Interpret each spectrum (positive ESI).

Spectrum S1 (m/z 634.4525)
85.1013 : 17 [C6H13+];
87.0442 : 19 [C4H7O2+];
89.0598 : 100 [C4H9O2+];
121.0648 : 27 [C8H9O+];
131.0698 : 5 [C6H11O3+];
133.0860 : 81 [C6H13O3+];
147.0807 : 6 [C10H11O+];
149.0961 : 8 [C10H13O+];
165.0909 : 18 [C10H13O2+];
177.1124 : 21 [C8H17O4+];
247.2054 : 24 [C17H27O+];
291.2317 : 42 [C19H31O2+];
349.4329 : 4;
447.3495 : 5;
536.2418 : 4;
617.4255 : 16 [C33H61O10+ (loss of NH3)]
Assignment: C33H60O10, [M+NH4]+: Nonoxynol-9 or an isomer (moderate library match). C(COCCOCCOCCOCCOCCO)OCCOCCOCCOc1ccc(CCCCCCCCC)cc1. (Benzenoids / Phenol ethers). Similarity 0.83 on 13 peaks. Eluted at 322 s.

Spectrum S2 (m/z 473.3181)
249.0675 : 17 [C13H14O3P+];
305.1295 : 41 [C17H22O3P+ (loss of C12H24)];
361.1932 : 100 [C21H30O3P+ (loss of C8H16)];
417.2560 : 26 [C25H38O3P+ (loss of C4H8)]
Assignment: C29H46O3P+; most likely C29H45O3P as [M+H]+. No structure assigned. Estimated probability 0.92. Eluted at 358 s.
Structure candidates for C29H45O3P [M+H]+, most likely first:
  CC(C)(C)c1ccc(OP(C)(=O)Oc2ccc(C(C)(C)C)cc2C(C)(C)C)c(C(C)(C)C)c1 25%
  bis(2,4-ditert-butylphenyl) methyl phosphite, COP(Oc1ccc(C(C)(C)C)cc1C(C)(C)C)Oc1ccc(C(C)(C)C)cc1C(C)(C)C 14%
  Cc1cc(C(C)(C)C)c(OP(O)Oc2ccc(C(C)(C)C)cc2C(C)(C)C)c(C(C)(C)C)c1 11%
  not listed 50%

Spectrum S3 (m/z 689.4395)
95.0855 : 5 [C7H11+];
109.1014 : 4 [C8H13+];
195.0031 : 100 [C3H9NaO6P+];
495.4418 : 10 [C31H59O4+ (loss of C3H8NaO6P)];
689.4406 : 10 [C34H67NaO10P+ precursor]
Assignment: C34H67NaO10P+; most likely C34H67O10P as [M+Na]+. No structure assigned. Class: Glycerophospholipids. Estimated probability 0.99. Eluted at 327 s.

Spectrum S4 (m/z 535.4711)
79.0545 : 12 [C6H7+];
81.0701 : 47 [C6H9+];
83.0858 : 25 [C6H11+];
85.1014 : 14 [C6H13+];
93.0699 : 17 [C7H9+];
95.0856 : 52 [C7H11+];
97.0649 : 16 [C6H9O+];
97.1013 : 24 [C7H13+];
107.0855 : 14 [C8H11+];
109.1013 : 32 [C8H13+];
111.1170 : 13 [C8H15+];
121.1012 : 34 [C9H13+];
123.1169 : 20 [C9H15+];
135.1168 : 24 [C10H15+];
137.1325 : 11 [C10H17+];
219.2113 : 12 [C16H27+];
299.2577 : 100 [C18H35O3+];
535.4720 : 87 [C34H63O4+ precursor]
Assignment: Best ion formula, uncertain: C34H63O4+. Eluted at 464 s.

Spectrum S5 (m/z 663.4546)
327.0775 : 16;
383.1404 : 42 [C22H24O4P+];
439.2038 : 59 [C26H32O4P+];
495.2665 : 100 [C30H40O4P+ (loss of C12H24)];
551.3287 : 64 [C34H48O4P+ (loss of C8H16)];
607.3926 : 32 [C38H56O4P+ (loss of C4H8)];
663.4599 : 12 [C42H64O4P+ precursor]
Assignment: [M+H]+ of Tris(2,4-di-tert-butylphenyl)phosphate (C42H63O4P); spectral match. c1(C(C)(C)C)ccc(OP(=O)(Oc2ccc(C(C)(C)C)cc2C(C)(C)C)Oc2ccc(C(C)(C)C)cc2C(C)(C)C)c(C(C)(C)C)c1. Belongs to Organic acids and derivatives / Organic phosphoric acids and derivatives. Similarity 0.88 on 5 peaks. Eluted at 462 s.

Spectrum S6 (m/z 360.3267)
105.0700 : 100 [C8H9+];
122.0965 : 84 [C8H12N+];
360.3265 : 90 [C24H42NO+ precursor]
Assignment: C24H42NO+; most likely C24H41NO as [M+H]+. No structure assigned. Class: Fatty Acyls. Estimated probability 1.00. Eluted at 354 s.
Structure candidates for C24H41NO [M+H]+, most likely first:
  C16 0 N-Acyl 2-phenylethylamine, CCCCCCCCCCCCCCCC(=O)NCCc1ccccc1 30%
  not listed 70%

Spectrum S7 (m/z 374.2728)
104.0530 : 62 [C4H10NS+];
133.0319 : 29 [C5H9O2S+];
150.0586 : 100 [C5H12NO2S+];
326.2689 : 22 [C19H36NO3+ (loss of CH4S)]
Assignment: C20H40NO3S+; most likely C20H39NO3S as [M+H]+. No structure assigned. Class: Carboxylic acids and derivatives. Estimated probability 0.98. Eluted at 332 s.

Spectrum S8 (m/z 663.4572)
327.0785 : 26;
383.1412 : 43 [C22H24O4P+];
439.2039 : 57 [C26H32O4P+];
495.2666 : 100 [C30H40O4P+ (loss of C12H24)];
522.4575 : 5;
551.3295 : 52 [C34H48O4P+ (loss of C8H16)];
607.3911 : 34 [C38H56O4P+ (loss of C4H8)];
663.4648 : 44
Assignment: Putatively Tris(2,4-di-tert-butylphenyl)phosphate (C42H63O4P, [M+H]+): CC(C)(C)c1ccc(OP(=O)(Oc2ccc(C(C)(C)C)cc2C(C)(C)C)Oc2ccc(C(C)(C)C)cc2C(C)(C)C)c(C(C)(C)C)c1. (Organic acids and derivatives > Organic phosphoric acids and derivatives). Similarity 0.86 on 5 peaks. Eluted at 334 s.

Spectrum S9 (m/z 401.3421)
81.0701 : 11 [C6H9+];
83.0859 : 3 [C6H11+];
93.0700 : 3 [C7H9+];
95.0857 : 13 [C7H11+];
107.0857 : 5 [C8H11+];
109.1013 : 8 [C8H13+];
121.1012 : 3 [C9H13+];
123.1168 : 3 [C9H15+];
133.1011 : 3 [C10H13+];
135.1167 : 4 [C10H15+];
145.1015 : 4 [C11H13+];
147.1168 : 3 [C11H15+];
157.1015 : 4 [C12H13+];
159.1170 : 4 [C12H15+];
175.1122 : 8 [C12H15O+];
365.3208 : 7 [C27H41+ (loss of 2 H2O)];
383.3307 : 14 [C27H43O+ (loss of H2O)];
401.3420 : 100 [C27H45O2+ precursor]
Assignment: Neutral formula C27H44O2 ([M+H]+); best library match 7-Oxocholesterol, SMILES C1CC(C(C)CCCC(C)C)C2(C)CCC3C(C(=O)C=C4CC(O)CCC43C)C12. The isomer Calcidiol (C=C1CCC(O)CC1=CC=C1CCCC2(C)C1CCC2C(C)CCCC(C)(C)O) fits about as well. Belongs to Steroids and steroid derivatives. Eluted at 362 s.

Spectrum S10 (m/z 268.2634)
81.0701 : 15 [C6H9+ (loss of C11H25NO)];
83.0857 : 23 [C6H11+ (loss of C11H23NO)];
95.0856 : 18 [C7H11+ (loss of C10H23NO)];
97.1013 : 26 [C7H13+ (loss of C10H21NO)];
100.0757 : 11 [C5H10NO+ (loss of C12H24)];
109.1014 : 12 [C8H13+ (loss of C9H21NO)];
111.0806 : 7 [C7H11O+ (loss of C10H23N)];
111.1170 : 12 [C8H15+ (loss of C9H19NO)];
114.0915 : 11 [C6H12NO+ (loss of C11H22)];
121.1013 : 12 [C9H13+ (loss of C8H21NO)];
123.1170 : 9 [C9H15+ (loss of C8H19NO)];
135.1170 : 16 [C10H15+ (loss of C7H19NO)];
149.1328 : 14;
163.1484 : 11;
177.1640 : 8;
233.2267 : 25 [C17H29+ (loss of H2O + NH3)];
251.2371 : 22 [C17H31O+ (loss of NH3)];
268.2635 : 100 [C17H34NO+ precursor]
Assignment: Ion formula C17H34NO+; adduct and structure open. Class: Fatty Acyls. Estimated probability 1.00. Eluted at 335 s.

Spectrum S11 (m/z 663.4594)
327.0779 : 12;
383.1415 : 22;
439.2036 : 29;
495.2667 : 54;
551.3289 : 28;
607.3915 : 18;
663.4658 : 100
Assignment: No confident match or formula. Eluted at 331 s.

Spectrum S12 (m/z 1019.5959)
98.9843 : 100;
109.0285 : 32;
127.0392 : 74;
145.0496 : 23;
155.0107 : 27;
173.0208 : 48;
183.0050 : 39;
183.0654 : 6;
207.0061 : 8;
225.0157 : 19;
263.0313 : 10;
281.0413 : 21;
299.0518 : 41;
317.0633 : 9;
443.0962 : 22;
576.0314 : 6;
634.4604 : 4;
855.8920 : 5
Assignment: No confident match or formula. Eluted at 337 s.

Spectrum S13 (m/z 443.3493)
97.1013 : 6 [C7H13+];
98.9843 : 73;
109.0286 : 27 [C6H5O2+];
118.0864 : 100 [C5H12NO2+];
127.0391 : 68 [C6H7O3+];
129.1024 : 41 [C6H13N2O+];
145.0496 : 8 [C6H9O4+];
155.0103 : 12;
157.0975 : 6 [C7H13N2O2+];
173.0210 : 22;
175.1079 : 28 [C7H15N2O3+];
183.0056 : 14;
225.0172 : 8;
251.2373 : 9 [C17H31O+ (loss of C7H16N2O4)];
280.2635 : 32 [C18H34NO+ (loss of C6H13NO4)];
298.2737 : 38 [C18H36NO2+ (loss of C6H11NO3)];
299.0519 : 6;
326.2690 : 60 [C19H36NO3+ (loss of C5H11NO2)]
Assignment: C24H47N2O5+; most likely C24H46N2O5 as [M+H]+. No structure assigned. Class: Carboxylic acids and derivatives. Estimated probability 0.94. Eluted at 325 s.
Structure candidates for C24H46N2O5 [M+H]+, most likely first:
  CCCCCCCCCCCCCCC(O)CC(=O)NCC(=O)NC(C(=O)O)C(C)C (in silico) 22%
  not listed 78%

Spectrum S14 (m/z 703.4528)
81.0702 : 4 [C6H9+];
95.0857 : 5 [C7H11+];
176.9930 : 5 [C3H7NaO5P+];
195.0031 : 100 [C3H9NaO6P+];
509.4568 : 11;
703.4528 : 10 [C35H69NaO10P+ precursor]
Assignment: C35H69NaO10P+; most likely C35H69O10P as [M+Na]+. No structure assigned. Class: Glycerophospholipids. Estimated probability 0.96. Eluted at 340 s.

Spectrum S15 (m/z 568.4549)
81.0701 : 16 [C6H9+];
84.0808 : 6 [C5H10N+];
102.0915 : 32 [C5H12NO+];
123.1170 : 31 [C9H15+];
298.3107 : 6 [C19H40NO+];
311.2943 : 61 [C20H39O2+];
368.3526 : 100 [C23H46NO2+];
568.4549 : 70 [C33H62NO6+ precursor]
Assignment: C33H62NO6+; most likely C33H61NO6 as [M+H]+. No structure assigned. Class: Fatty Acyls. Estimated probability 0.97. Eluted at 343 s.
Structure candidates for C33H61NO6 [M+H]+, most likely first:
  CCCCCCCCCCCCCCCCCC(=O)OCCN1C(C)(C)CC(OC(=O)CCC(=O)O)CC1(C)C (in silico) 22%
  not listed 78%

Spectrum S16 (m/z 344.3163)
92.0707 : 100 [C3H10NO2+];
326.3054 : 24 [C20H40NO2+ (loss of H2O)];
327.2891 : 7;
344.3160 : 25 [C20H42NO3+ precursor]
Assignment: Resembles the [M+H]+ spectrum of Ser-C17:0 (CCCCCCCCCCCCCCCCC(=O)NC(CO)C(=O)O, m/z 358.2952); the precursor differs by +H2 -O. That gives C20H41NO3 ([M+H]+). Probably a carbonyl reduced to CH2; the site is not known. Treat the relationship as a lead only. Eluted at 331 s.

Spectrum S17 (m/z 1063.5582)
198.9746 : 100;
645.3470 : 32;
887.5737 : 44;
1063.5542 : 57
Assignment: No annotation. Eluted at 333 s.

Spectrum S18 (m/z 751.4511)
91.0545 : 7 [C7H7+];
195.0031 : 100 [C3H9NaO6P+];
198.9746 : 4;
557.4571 : 11;
579.4387 : 12;
751.4490 : 19 [C39H69NaO10P+ precursor]
Assignment: C39H69NaO10P+; most likely C39H69O10P as [M+Na]+. No structure assigned. Class: Glycerophospholipids. Estimated probability 0.95. Eluted at 337 s.

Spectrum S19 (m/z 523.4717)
81.0702 : 36 [C6H9+];
83.0857 : 18 [C6H11+];
85.1013 : 17 [C6H13+];
95.0856 : 45 [C7H11+];
97.1011 : 9 [C7H13+];
109.1012 : 31 [C8H13+];
111.1164 : 4 [C8H15+];
123.1171 : 15 [C9H15+];
137.1324 : 5 [C10H17+];
243.1916 : 4;
364.6977 : 4;
523.4737 : 100 [C33H63O4+ precursor]
Assignment: Best ion formula, uncertain: C33H63O4+. Estimated probability 0.66. Eluted at 387 s.

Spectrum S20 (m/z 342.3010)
90.0551 : 100 [C3H8NO2+];
91.9256 : 5;
104.9343 : 4;
135.1088 : 4;
163.0754 : 8;
164.0786 : 6;
301.0763 : 14
Assignment: Ion formula C20H40NO3+; adduct and structure open. Class: Carboxylic acids and derivatives. Estimated probability 0.99. Eluted at 339 s.
Structure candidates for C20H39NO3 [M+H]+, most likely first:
  Ala-C17:0, CCCCCCCCCCCCCCCCC(=O)NC(C)C(=O)O (in silico) 12%
  not listed 88%

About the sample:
Sample origin: Bacillus subtilis
Mass spectrometer: Q-Exactive
Study design: LC-MS/MS data from Bacillus subtilis cultures used as test data for an MZmine and GNPS tutorial. The design compares a wild type with a surfactin (srf) knockout and a post-interaction sample.
Sample: genotype: surfactin (srf) knockout
Study: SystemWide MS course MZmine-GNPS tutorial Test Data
Keywords: Metabolomics, MZmine, GNPS, test data
Accession: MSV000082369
